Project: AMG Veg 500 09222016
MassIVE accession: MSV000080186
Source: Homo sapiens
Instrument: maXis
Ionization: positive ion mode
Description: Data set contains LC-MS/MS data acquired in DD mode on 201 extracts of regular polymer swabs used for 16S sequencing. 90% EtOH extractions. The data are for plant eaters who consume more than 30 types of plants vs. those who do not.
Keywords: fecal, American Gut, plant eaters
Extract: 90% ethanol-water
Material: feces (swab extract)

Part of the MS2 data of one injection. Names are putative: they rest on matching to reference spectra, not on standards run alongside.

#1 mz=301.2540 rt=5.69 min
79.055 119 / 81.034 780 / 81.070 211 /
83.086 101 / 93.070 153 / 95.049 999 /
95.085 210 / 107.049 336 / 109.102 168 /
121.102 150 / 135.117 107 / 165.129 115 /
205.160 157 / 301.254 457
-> Ion formula C21H33O+; adduct and structure open. Confidence 0.99.

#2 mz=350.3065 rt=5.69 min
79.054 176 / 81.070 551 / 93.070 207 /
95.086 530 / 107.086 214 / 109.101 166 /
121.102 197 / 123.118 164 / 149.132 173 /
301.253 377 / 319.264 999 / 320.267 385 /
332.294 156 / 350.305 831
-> Ion formula C22H40NO2+; adduct and structure open. Confidence 1.00.

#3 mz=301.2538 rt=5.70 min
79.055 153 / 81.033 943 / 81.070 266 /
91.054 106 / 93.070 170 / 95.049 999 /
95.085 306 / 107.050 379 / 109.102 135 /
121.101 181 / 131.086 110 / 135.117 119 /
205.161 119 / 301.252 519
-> Ion formula C21H33O+; adduct and structure open. Confidence 0.99.

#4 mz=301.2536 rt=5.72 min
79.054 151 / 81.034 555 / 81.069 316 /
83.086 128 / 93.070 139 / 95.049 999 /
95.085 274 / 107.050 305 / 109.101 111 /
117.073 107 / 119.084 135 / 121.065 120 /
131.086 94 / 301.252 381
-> Ion formula C21H33O+; adduct and structure open. Confidence 0.99.
Chance of each structure: 2-[(1E,8Z,11Z)-heptadeca-1,8,11-trienyl]furan, CCCCCC=CCC=CCCCCCC=Cc1ccco1 as [M+H]+, p=0.44 | 1,4-Epoxy-16-hydroxyheneicos-1,3,12,14-tetraene, CCCCCC(O)C=CC=CCCCCCCCc1ccco1 as [M+H-H2O]+, p=0.09 | not listed, p=0.47

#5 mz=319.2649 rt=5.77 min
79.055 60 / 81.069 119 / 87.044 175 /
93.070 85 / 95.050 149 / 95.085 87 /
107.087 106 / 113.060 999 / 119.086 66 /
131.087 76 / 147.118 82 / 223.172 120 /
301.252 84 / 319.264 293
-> Ion formula C21H35O2+; adduct and structure open. Confidence 1.00.

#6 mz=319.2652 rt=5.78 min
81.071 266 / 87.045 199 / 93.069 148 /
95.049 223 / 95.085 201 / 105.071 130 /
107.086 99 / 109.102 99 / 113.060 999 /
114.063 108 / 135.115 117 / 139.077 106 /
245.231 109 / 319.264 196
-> Ion formula C21H35O2+; adduct and structure open. Confidence 1.00.

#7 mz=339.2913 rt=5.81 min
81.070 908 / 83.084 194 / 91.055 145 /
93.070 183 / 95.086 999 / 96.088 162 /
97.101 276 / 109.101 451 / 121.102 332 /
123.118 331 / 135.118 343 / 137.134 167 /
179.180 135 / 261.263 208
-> Ion formula C21H39O3+; adduct and structure open. Confidence 1.00.

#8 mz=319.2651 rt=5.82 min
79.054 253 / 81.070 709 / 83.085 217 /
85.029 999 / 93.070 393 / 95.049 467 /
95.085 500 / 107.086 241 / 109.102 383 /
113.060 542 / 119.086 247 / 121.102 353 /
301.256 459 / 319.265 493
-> Ion formula C21H35O2+; adduct and structure open. Confidence 1.00.

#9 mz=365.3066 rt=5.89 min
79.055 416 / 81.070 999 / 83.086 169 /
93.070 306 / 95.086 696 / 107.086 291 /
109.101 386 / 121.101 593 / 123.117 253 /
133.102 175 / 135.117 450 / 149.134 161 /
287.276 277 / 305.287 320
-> Ion formula C23H41O3+; adduct and structure open. Confidence 1.00.

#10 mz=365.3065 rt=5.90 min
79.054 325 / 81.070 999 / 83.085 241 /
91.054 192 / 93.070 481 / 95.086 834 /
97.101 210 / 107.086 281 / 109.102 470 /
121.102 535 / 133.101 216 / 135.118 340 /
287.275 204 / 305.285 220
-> Ion formula C23H41O3+; adduct and structure open. Confidence 1.00.

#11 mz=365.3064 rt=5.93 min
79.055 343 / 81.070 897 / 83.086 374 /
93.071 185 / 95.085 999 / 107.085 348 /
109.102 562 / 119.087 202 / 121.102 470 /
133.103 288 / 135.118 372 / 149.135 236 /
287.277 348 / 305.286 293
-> Ion formula C23H41O3+; adduct and structure open. Confidence 1.00.

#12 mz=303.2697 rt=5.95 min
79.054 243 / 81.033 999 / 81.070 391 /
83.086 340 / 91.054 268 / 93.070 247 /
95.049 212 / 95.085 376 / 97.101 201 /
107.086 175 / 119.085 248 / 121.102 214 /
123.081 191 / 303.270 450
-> Ion formula C21H35O+; adduct and structure open. Confidence 1.00.
Chance of each structure for C21H34O [M+H]+: 2-[(8Z,11Z)-heptadeca-8,11-dienyl]furan, CCCCCC=CCC=CCCCCCCCc1ccco1, p=0.11 | not listed, p=0.89

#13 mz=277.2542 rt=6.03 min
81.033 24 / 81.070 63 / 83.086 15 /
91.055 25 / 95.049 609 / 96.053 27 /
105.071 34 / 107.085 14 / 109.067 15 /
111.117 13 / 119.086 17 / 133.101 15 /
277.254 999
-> Ion formula C19H33O+; adduct and structure open. Confidence 0.99.
Chance of each structure for C19H32O [M+H]+: 2-pentadec-14-enylfuran, C=CCCCCCCCCCCCCCc1ccco1, p=0.11 | not listed, p=0.89

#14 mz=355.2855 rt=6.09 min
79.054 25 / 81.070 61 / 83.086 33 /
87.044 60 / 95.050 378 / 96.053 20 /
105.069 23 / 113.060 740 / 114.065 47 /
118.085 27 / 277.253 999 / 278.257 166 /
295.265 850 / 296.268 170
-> Ion C21H39O4+, likely [M+H]+ of C21H38O4; structure open. Confidence 0.97.
Chance of each structure for C21H38O4 [M+H]+: Persenone B, CCCCCCCCCCCCCC=CC(=O)CC(O)COC(C)=O, p=0.45 | C=CCCCCCCCC(O)C1CC(OC(C)=O)C(CCCCC)O1, p=0.03 | not listed, p=0.52

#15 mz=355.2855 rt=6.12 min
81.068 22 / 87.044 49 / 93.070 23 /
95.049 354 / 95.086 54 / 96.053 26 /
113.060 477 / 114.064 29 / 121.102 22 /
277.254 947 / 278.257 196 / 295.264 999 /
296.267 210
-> Ion C21H39O4+, likely [M+H]+ of C21H38O4; structure open. Confidence 0.97.
Chance of each structure for C21H38O4 [M+H]+: Persenone B, CCCCCCCCCCCCCC=CC(=O)CC(O)COC(C)=O, p=0.45 | C=CCCCCCCCC(O)C1CC(OC(C)=O)C(CCCCC)O1, p=0.03 | not listed, p=0.52

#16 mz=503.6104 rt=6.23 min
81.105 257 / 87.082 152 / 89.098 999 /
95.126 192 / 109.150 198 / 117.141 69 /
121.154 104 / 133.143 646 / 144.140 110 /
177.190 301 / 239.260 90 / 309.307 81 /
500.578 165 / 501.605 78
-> Unassigned.

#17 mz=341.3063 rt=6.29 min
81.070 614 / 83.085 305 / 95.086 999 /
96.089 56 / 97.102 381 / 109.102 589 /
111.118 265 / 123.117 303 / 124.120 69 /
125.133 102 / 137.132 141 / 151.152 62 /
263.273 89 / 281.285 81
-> Ion formula C21H41O3+; adduct and structure open. Confidence 0.99.

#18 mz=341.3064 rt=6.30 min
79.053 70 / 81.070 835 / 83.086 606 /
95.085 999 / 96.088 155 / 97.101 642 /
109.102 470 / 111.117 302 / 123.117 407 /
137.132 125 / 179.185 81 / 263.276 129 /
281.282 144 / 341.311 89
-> Ion formula C21H41O3+; adduct and structure open. Confidence 0.99.

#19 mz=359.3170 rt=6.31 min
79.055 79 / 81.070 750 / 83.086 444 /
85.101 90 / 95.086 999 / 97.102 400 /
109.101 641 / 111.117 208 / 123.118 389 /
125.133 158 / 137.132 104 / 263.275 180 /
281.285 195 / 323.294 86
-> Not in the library, but it fragments like 2,4-dihydroxyheptadecyl acetate (CCCCCCCCCCCCCC(O)CC(O)COC(C)=O) offset by +28.0313 = +C2H4. (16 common, 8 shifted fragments) So [M+H]+ of C21H42O4. Suggests C2H4 more (chain two carbons longer, or two methyls). Treat the relationship as a lead only.

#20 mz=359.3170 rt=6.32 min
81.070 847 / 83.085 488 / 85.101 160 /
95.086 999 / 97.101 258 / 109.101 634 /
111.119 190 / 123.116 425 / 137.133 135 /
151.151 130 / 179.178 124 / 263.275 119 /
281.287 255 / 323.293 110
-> Ion C21H43O4+, likely [M+H]+ of C21H42O4; structure open. Confidence 0.97.
Chance of each structure for C21H42O4 [M+H]+: CCCCCCCCCCCCCCCC(O)CC(O)COC(C)=O (in silico), p=0.15 | not listed, p=0.85

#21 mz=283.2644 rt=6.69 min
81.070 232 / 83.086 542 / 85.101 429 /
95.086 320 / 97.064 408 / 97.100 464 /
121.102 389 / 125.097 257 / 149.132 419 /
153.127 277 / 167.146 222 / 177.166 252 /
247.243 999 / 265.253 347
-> Ion formula C18H35O2+; adduct and structure open. Confidence 1.00.

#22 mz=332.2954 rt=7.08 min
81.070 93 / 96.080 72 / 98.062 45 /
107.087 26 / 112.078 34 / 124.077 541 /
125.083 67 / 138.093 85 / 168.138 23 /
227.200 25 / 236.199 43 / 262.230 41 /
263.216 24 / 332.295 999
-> Ion formula C22H38NO+; adduct and structure open. Confidence 0.96.

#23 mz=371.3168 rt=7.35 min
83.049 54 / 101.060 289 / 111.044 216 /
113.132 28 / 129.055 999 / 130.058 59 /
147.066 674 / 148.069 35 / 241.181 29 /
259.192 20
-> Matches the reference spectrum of Di(2-ethylhexyl) adipate. Formula C22H42O4, ion [M+H]+, structure C(OC(=O)CCCCC(=O)OCC(CC)CCCC)C(CC)CCCC.

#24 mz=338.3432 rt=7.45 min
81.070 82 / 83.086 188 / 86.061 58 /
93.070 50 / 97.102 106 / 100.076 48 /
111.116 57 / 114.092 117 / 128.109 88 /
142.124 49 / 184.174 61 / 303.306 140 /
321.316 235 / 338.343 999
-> Ion C22H44NO+, likely [M+H]+ of C22H43NO; structure open. Class: Fatty Acyls. Confidence 0.95.

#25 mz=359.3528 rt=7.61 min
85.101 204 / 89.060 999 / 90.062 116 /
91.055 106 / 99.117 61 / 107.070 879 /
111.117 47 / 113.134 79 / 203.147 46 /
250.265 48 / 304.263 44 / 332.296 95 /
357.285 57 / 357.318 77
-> Ion C22H47O3+, likely [M+H]+ of C22H46O3; structure open. Confidence 0.95.
Chance of each structure for C22H46O3 [M+H]+: 2-(2-octadecoxyethoxy)ethanol, CCCCCCCCCCCCCCCCCCOCCOCCO, p=0.42 | 2-[2-(16-methylheptadecoxy)ethoxy]ethanol, CC(C)CCCCCCCCCCCCCCCOCCOCCO, p=0.06 | not listed, p=0.52

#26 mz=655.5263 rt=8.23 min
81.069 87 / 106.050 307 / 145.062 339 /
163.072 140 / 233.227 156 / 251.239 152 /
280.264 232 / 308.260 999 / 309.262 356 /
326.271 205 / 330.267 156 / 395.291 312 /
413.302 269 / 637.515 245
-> Ion C37H71N2O7+, likely [M+H]+ of C37H70N2O7; structure open. Class: Carboxylic acids and derivatives. Confidence 0.99.
Chance of each structure for C37H70N2O7 [M+H]+: CC(C)CCCCCCCCCCCC(=O)OC(CCCCCCCCCCCC(C)C)CC(=O)NCC(=O)NC(CO)C(=O)O, p=0.45 | NAGlySer 15:0/17:0, CCCCCCCCCCCCCCC(=O)OC(CCCCCCCC)CCCCCCCC(=O)NCC(=O)NC(CO)C(=O)O, p=0.07 | not listed, p=0.48

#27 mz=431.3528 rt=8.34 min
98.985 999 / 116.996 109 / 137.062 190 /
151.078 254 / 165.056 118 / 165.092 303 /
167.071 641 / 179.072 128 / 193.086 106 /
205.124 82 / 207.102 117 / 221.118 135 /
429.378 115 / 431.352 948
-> Not annotated.

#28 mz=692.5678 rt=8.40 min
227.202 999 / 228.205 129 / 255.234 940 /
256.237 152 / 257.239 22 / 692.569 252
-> Ion C38H78NO9+, likely [M+NH4]+ of C38H74O9; structure open. Confidence 0.92.
Chance of each structure for C38H74O9 [M+NH4]+: CCCCCCCCCCCCCC(=O)OCCOCCOCCOCCOCCOCCOC(=O)CCCCCCCCCCC (in silico), p=0.22 | not listed, p=0.78

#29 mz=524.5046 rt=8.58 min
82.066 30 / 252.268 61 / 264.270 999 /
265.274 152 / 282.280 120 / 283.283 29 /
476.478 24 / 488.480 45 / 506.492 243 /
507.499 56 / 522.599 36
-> Fragments are those of a ceramide. Mass fits Cer 18:1;O2/15:0, C33H65NO3, as [M+H]+.

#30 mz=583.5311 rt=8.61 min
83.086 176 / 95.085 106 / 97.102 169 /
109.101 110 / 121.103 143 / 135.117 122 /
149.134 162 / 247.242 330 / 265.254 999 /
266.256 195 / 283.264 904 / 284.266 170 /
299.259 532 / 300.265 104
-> Ion C36H71O5+, likely [M+H]+ of C36H70O5; structure open. Confidence 0.96.
Chance of each structure for C36H70O5 [M+H]+: 12-(12-hydroxyoctadecanoyloxy)octadecanoic acid, CCCCCCC(O)CCCCCCCCCCC(=O)OC(CCCCCC)CCCCCCCCCCC(=O)O, p=0.13 | 12-(7-hydroxyoctadecanoyloxy)octadecanoic acid, CCCCCCCCCCCC(O)CCCCCC(=O)OC(CCCCCC)CCCCCCCCCCC(=O)O, p=0.06 | not listed, p=0.81

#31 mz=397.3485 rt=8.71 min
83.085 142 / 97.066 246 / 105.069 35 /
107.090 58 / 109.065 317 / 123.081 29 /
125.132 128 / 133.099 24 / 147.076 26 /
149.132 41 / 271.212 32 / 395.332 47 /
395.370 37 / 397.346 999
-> Ion C28H45O+, likely [M+H]+ of C28H44O; structure open. Confidence 0.91.
Chance of each structure for C28H44O [M+H]+: CC(C)C(C)C=CC(C)C1CCC2C3CCC4=CC(=O)CCC4(C)C3CCC12C, p=0.45 | CCC(C=CCC1CCC2C3CCC4=CC(=O)CCC4(C)C3CCC12C)C(C)C, p=0.07 | CC(C)=CCCC(C)(C)C1CCC2C3CCC4=CC(=O)CCC4(C)C3CCC21C, p=0.04 | not listed, p=0.44

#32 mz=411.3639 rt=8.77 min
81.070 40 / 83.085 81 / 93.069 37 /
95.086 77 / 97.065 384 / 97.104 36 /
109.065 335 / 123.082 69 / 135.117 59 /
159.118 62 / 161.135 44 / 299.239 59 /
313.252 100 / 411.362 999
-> Ion C29H47O+, likely [M+H]+ of C29H46O; structure open. Confidence 0.95.
Chance of each structure for C29H46O [M+H]+: Stigmasta-4,22-dien-3-one, CCC(C=CC(C)C1CCC2C3CCC4=CC(=O)CCC4(C)C3CCC12C)C(C)C, p=0.21 | C=C(CCC(C)C1CCC2C3CCC4=CC(=O)CCC4(C)C3CCC12C)C(C)CC, p=0.03 | not listed, p=0.76

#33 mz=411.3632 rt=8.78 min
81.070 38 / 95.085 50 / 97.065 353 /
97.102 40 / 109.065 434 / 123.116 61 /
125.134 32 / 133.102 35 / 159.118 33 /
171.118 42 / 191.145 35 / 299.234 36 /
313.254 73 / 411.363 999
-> Ion C29H47O+, likely [M+H]+ of C29H46O; structure open. Class: Steroids and steroid derivatives. Confidence 0.94.
Chance of each structure for C29H46O [M+H]+: Stigmasta-4,22-dien-3-one, CCC(C=CC(C)C1CCC2C3CCC4=CC(=O)CCC4(C)C3CCC12C)C(C)C, p=0.21 | C=C(CCC(C)C1CCC2C3CCC4=CC(=O)CCC4(C)C3CCC12C)C(C)CC, p=0.03 | not listed, p=0.76
